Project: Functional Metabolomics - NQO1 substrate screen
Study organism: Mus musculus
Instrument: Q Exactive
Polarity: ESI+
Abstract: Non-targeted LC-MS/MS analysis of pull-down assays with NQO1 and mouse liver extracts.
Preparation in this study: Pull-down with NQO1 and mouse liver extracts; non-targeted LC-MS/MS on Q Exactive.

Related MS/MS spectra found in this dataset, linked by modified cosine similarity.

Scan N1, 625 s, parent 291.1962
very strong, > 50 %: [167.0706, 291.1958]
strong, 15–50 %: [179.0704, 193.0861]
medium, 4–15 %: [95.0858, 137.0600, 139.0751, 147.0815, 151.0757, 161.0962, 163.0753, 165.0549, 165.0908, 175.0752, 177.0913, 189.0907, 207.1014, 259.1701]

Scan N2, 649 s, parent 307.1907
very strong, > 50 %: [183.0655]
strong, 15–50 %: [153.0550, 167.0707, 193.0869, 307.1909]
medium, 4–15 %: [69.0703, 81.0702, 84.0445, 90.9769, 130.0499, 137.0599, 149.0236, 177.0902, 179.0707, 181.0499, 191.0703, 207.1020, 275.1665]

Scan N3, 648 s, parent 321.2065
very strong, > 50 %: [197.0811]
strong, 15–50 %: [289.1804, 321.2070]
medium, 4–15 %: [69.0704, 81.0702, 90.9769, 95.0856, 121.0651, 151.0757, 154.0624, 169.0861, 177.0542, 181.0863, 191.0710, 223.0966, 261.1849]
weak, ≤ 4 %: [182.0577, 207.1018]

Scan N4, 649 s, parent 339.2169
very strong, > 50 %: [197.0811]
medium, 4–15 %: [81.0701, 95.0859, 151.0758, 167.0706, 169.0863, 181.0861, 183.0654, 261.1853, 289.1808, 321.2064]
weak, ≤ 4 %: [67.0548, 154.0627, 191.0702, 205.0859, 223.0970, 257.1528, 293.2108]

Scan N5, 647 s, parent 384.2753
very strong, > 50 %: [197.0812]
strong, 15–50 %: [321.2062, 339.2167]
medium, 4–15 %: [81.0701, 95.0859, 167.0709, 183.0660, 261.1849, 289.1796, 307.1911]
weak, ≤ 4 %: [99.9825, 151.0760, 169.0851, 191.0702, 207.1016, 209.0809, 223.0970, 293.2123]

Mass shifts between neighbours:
N4 vs N3: delta m/z 18.0104, +H2O
N5 vs N4: delta m/z 45.0584, +C2H7N
N3 vs N1: delta m/z 30.0103, +CH2O
N3 vs N2: delta m/z 14.0158, +CH2

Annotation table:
N4: idebenone, C19H30O5, [M+H]+, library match (level 2). SMILES COC1=C(OC)C(=O)C(CCCCCCCCCCO)=C(C)C1=O The isomer idebenone fits about as well. Compound class: Prenol lipids.
N3: Ion formula C19H29O4+; adduct and structure open. May be an in-source fragment of N5.
N5: Ion formula C21H38NO5+; adduct and structure open.
N1: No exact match. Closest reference: idebenone, COc1c(O)c(C)c(C=CCCCCCCCCO)c(O)c1OC ([M+H-H2O]+ 321.2060), shifted by -30.0106 (-CH2O). That gives C18H27O3+. The formula is firmer than the structure.
N2: Ion formula C18H27O4+; adduct and structure open.
